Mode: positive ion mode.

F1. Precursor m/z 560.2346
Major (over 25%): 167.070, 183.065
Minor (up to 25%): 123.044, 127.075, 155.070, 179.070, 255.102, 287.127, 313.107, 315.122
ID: Ion C25H38NO13+, likely [M+NH4]+ of C25H34O13; structure open. Estimated probability 0.99. Retention 3.7 min.
Peaks: 127.075 C7H11O2+; 155.070 C8H11O3+; 167.070 C9H11O3+; 179.070 C10H11O3+; 183.065 C9H11O4+; 287.127 C17H19O4+

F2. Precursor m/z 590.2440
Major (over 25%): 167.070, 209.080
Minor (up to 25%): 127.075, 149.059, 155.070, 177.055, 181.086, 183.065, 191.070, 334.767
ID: Ion C26H40NO14+, likely [M+NH4]+ of C26H36O14; structure open. Estimated probability 0.95. Retention 3.8 min.
Ranked candidates for C26H36O14 [M+NH4]+: COC(=O)C1=C(C)C(O)CC1C(CO)C(=O)OC1C2C=COC(OC3OC(CO)C(O)C(O)C3O)C2C2(C)OC12 0.11; COc1cc(C(OC2OC(CO)C(O)C(O)C2O)C(CO)Oc2c(OC)cc(CO)cc2OC)cc(OC)c1O (in silico) 0.06; COc1cc(C(O)C(CO)Oc2c(OC)cc(COC3OC(CO)C(O)C(O)C3O)cc2OC)cc(OC)c1O (in silico) 0.03; other 0.80
Peaks: 155.070 C8H11O3+; 167.070 C9H11O3+; 177.055 C10H9O3+; 181.086 C10H13O3+; 183.065 C9H11O4+; 191.070 C11H11O3+; 209.080 C11H13O4+

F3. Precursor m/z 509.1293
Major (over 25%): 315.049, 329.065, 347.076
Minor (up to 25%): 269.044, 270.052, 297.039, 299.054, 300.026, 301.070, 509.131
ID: Ion C23H25O13+, likely [M+H]+ of C23H24O13; structure open. Estimated probability 0.71. Retention 4.0 min.
Peaks: 269.044 C15H9O5+; 270.052 C15H10O5+•; 297.039 C16H9O6+; 299.054 C16H11O6+; 301.070 C16H13O6+; 315.049 C16H11O7+; 329.065 C17H13O7+; 347.076 C17H15O8+; 509.131 precursor

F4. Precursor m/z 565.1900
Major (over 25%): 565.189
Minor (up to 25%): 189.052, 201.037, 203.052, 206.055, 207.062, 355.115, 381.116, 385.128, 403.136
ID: Ion C25H34NaO13+, likely [M+Na]+ of C25H34O13; structure open. Estimated probability 0.98. Retention 4.1 min.
Ranked candidates for C25H34O13 [M+Na]+: COc1cc(C(OC2OC(CO)C(O)C(O)C2O)C(CO)Oc2c(OC)cc(CO)cc2OC)ccc1O (in silico) 0.20; other 0.80
Peaks: 189.052 C9H10NaO3+; 201.037 C6H10NaO6+; 203.052 C6H12NaO6+; 206.055 C9H11NaO4+•; 207.062 C9H12NaO4+; 355.115 C18H20NaO6+; 381.116 C16H22NaO9+; 385.128 C19H22NaO7+; 403.136 C19H24NaO8+; 565.189 precursor

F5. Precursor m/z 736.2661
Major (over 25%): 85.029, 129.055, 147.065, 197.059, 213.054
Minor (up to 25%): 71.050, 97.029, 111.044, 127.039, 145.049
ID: Ion C31H46NO19+, likely [M+NH4]+ of C31H42O19; structure open. Estimated probability 0.83. Retention 4.2 min.
Peaks: 71.050 C4H7O+; 85.029 C4H5O2+; 97.029 C5H5O2+; 111.044 C6H7O2+; 127.039 C6H7O3+; 129.055 C6H9O3+; 145.049 C6H9O4+; 147.065 C6H11O4+; 197.059 C13H9O2+; 213.054 C13H9O3+

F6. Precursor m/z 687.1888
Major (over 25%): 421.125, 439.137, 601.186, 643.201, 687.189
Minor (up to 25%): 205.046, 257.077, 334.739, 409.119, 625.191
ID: Ion C31H36NaO16+, likely [M+Na]+ of C31H36O16; structure open. Estimated probability 0.94. Retention 4.4 min.
Peaks: 205.046 C9H10NaO4+; 257.077 C13H14NaO4+; 409.119 C12H25O15+; 421.125 C22H22NaO7+; 439.137 C22H24NaO8+; 625.191 C30H34NaO13+; 643.201 C30H36NaO14+; 687.189 precursor

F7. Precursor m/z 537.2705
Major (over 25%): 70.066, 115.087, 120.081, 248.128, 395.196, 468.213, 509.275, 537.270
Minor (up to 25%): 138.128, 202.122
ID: Ion C29H37N4O6+, likely [M+H]+ of C29H36N4O6; structure open. Likely class: Carboxylic acids and derivatives. Estimated probability 0.98. Retention 4.5 min.
Peaks: 70.066 C4H8N+; 115.087 C5H11N2O+; 120.081 C8H10N+; 138.128 C9H16N+; 202.122 C13H16NO+; 248.128 C14H18NO3+; 395.196 C23H27N2O4+; 468.213 C25H30N3O6+; 509.275 C28H37N4O5+; 537.270 precursor

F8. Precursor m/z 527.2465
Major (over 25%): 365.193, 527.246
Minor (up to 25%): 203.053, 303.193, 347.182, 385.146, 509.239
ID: Ion C24H40NaO11+, likely [M+Na]+ of C24H40O11; structure open. Estimated probability 0.99. Retention 4.5 min.
Ranked candidates for C24H40O11 [M+Na]+: CC(=CC(=O)O)C=C(C)CC(C)CCCCC(O)C(CO)C(=O)OCC1OC(O)C(O)C(O)C1O 0.08; CC(=CC(=O)O)C=C(C)CC(C)CCCCC(O)C(COC1OC(CO)C(O)C(O)C1O)C(=O)O (in silico) 0.05; other 0.87
Peaks: 303.193 C17H28NaO3+; 347.182 C18H28NaO5+; 365.193 C18H30NaO6+; 385.146 C16H26NaO9+; 527.246 precursor

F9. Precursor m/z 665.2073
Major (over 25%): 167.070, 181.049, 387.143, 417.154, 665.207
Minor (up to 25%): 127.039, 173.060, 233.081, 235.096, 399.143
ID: Ion C31H37O16+, likely [M+H]+ of C31H36O16; structure open. Likely class: Lignan glycosides. Estimated probability 0.71. Retention 4.6 min.
Peaks: 127.039 C6H7O3+; 167.070 C9H11O3+; 173.060 C11H9O2+; 181.049 C9H9O4+; 233.081 C13H13O4+; 235.096 C13H15O4+; 387.143 C21H23O7+; 399.143 C22H23O7+; 417.154 C22H25O8+; 665.207 precursor

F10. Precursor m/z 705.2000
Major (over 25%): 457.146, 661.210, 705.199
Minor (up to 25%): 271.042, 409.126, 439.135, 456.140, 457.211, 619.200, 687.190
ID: Ion C31H38NaO17+, likely [M+Na]+ of C31H38O17; structure open. Estimated probability 0.95. Retention 4.6 min.
Peaks: 271.042 C9H12NaO8+; 409.126 C21H22NaO7+; 439.135 C22H24NaO8+; 457.146 C22H26NaO9+; 619.200 C28H36NaO14+; 661.210 C30H38NaO15+; 687.190 C31H36NaO16+; 705.199 precursor

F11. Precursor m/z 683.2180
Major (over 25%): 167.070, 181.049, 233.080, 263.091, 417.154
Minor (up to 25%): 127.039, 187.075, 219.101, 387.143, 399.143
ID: Ion C31H39O17+, likely [M+H]+ of C31H38O17; structure open. Likely class: Lignan glycosides. Estimated probability 0.99. Retention 4.6 min.
Peaks: 127.039 C6H7O3+; 167.070 C9H11O3+; 181.049 C9H9O4+; 187.075 C12H11O2+; 219.101 C13H15O3+; 233.080 C13H13O4+; 263.091 C14H15O5+; 387.143 C21H23O7+; 399.143 C22H23O7+; 417.154 C22H25O8+

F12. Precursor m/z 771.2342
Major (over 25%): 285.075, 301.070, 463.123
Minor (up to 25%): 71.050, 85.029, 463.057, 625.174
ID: Ion C34H43O20+, likely [M+H]+ of C34H42O20; structure open. Likely class: Flavonoids. Estimated probability 0.94. Retention 4.7 min.
Peaks: 71.050 C4H7O+; 285.075 C16H13O5+; 301.070 C16H13O6+; 463.123 C22H23O11+; 625.174 C28H33O16+

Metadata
Organism: Leucanthemum
Instrument: Orbitrap Fusion
Sample: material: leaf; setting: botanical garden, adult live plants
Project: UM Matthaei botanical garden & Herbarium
Keywords: Plant peptides
